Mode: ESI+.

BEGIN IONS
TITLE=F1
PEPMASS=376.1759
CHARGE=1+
277.218 4
187.133 19 C10H19O3+
173.118 34 C9H17O3+
155.143 4 C10H19O+
155.107 9 C9H15O2+
149.060 100 C9H9O2+
125.096 4 C8H13O+
109.101 14 C8H13+
105.034 13 C7H5O+
81.070 8 C6H9+
END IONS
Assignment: Formula only (level 4): ion C20H26NO6+; adduct uncertain. Observed at 5.0 min.

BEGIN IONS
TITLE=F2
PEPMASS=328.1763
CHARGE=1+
328.174 19 C16H26NO6+ precursor
310.165 17 C16H24NO5+ (loss of H2O)
292.154 100 C16H22NO4+ (loss of 2 H2O)
264.160 19 C15H22NO3+ (loss of CH2O2 + H2O)
246.149 51 C15H20NO2+ (loss of CH6O4)
179.107 17 C11H15O2+
161.096 25 C11H13O+
133.101 34 C10H13+
87.044 15 C4H7O2+
86.060 43 C4H8NO+
END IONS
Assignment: Composition C16H26NO6+; not identified further. (p = 0.99). Observed at 3.7 min.

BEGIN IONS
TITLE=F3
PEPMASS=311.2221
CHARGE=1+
293.211 100 C18H29O3+ (loss of H2O)
275.202 33 C18H27O2+ (loss of 2 H2O)
177.128 21 C12H17O+
159.117 19 C12H15+
155.107 22 C9H15O2+
151.112 32 C10H15O+
139.112 37 C9H15O+
109.102 19 C8H13+
99.081 30 C6H11O+
95.085 35 C7H11+
END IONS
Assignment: Composition C18H31O4+; not identified further. (p = 1.00). Observed at 4.0 min.

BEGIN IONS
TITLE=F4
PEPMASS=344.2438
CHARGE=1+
309.206 35 C18H29O4+ (loss of H2O + NH3)
291.195 100 C18H27O3+ (loss of 2 H2O + NH3)
273.185 79 C18H25O2+ (loss of H9NO3)
263.201 34 C17H27O2+ (loss of CH7NO3)
255.175 18 C18H23O+ (loss of H11NO4)
135.117 20 C10H15+
133.102 13 C10H13+
121.101 27 C9H13+
107.086 14 C8H11+
81.070 15 C6H9+
END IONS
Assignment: Likely formula C18H30O5 ([M+NH4]+, ion C18H34NO5+). (p = 0.98). Observed at 4.4 min.

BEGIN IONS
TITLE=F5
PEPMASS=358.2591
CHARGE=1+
323.222 50 C19H31O4+ (loss of H2O + NH3)
305.211 60 C19H29O3+ (loss of 2 H2O + NH3)
291.195 55 C18H27O3+ (loss of CH9NO2)
287.200 43 C19H27O2+ (loss of H9NO3)
273.185 100 C18H25O2+ (loss of CH11NO3)
255.175 43 C18H23O+
175.112 26 C12H15O+
135.117 32 C10H15+
121.102 35 C9H13+
95.086 26 C7H11+
END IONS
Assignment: Likely formula C19H32O5 ([M+NH4]+, ion C19H36NO5+). (p = 0.97). Observed at 5.0 min.

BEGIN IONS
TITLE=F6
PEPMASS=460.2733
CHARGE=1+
281.139 19 C15H21O5+
151.076 3
135.081 3
133.065 100 C9H9O+
131.070 3
119.086 30 C9H11+
END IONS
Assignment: The ion is best explained as C23H42NO6S+. Observed at 5.1 min.

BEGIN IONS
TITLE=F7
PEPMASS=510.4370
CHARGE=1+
493.409 18
447.348 4
299.294 3
283.175 22 C12H27O7+
177.112 18
133.086 75
111.116 4
89.060 100
85.101 17 C6H13+
83.086 4 C6H11+
END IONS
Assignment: Likely formula C27H56O7 ([M+NH4]+, ion C27H60NO7+). Likely class: Organooxygen compounds. (p = 0.98). Observed at 5.8 min.
Structure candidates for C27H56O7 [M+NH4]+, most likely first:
CCCCCCCCCCCCCCCOCCOCCOCCOCCOCCOCCO (0.50)
none of these (0.50)

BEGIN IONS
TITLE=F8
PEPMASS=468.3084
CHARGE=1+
368.352 55
339.290 100 C21H39O3+
328.321 9 C20H42NO2+
311.294 43 C20H39O2+
169.026 65 C4H10O5P+
113.000 19 CH6O4P+
109.101 8 C8H13+
102.092 15
95.086 11 C7H11+
81.070 8 C6H9+
END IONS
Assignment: Likely formula C22H43O7P ([M+NH4]+, ion C22H47NO7P+). (p = 0.91). Observed at 5.4 min.
Structure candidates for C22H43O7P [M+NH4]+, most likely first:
CCCCCCCCC=CCCCCCCCC(=O)OCC(O)COP(=O)(O)OC (0.49)
CCCCCCCCC=CCCCCCCCC(=O)OC(CO)COP(=O)(O)OC (0.07)
none of these (0.44)

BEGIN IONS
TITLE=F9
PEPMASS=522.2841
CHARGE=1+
505.064 3
384.469 3
337.274 100 C21H37O3+
123.117 4
119.086 4
109.102 5 C8H13+
107.086 3
95.086 12 C7H11+
83.086 3
81.070 14 C6H9+
END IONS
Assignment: Composition C24H45NO9P+; not identified further. Likely class: Glycerophospholipids. (p = 1.00). Observed at 4.9 min.

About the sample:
Sample origin: Cucumis melo
Instrument: Q Exactive
Treatment: Pseudomonas 1606 and 3610 together
Material: stem 2
Study: bacterized plants
Tags: Bacterized plants
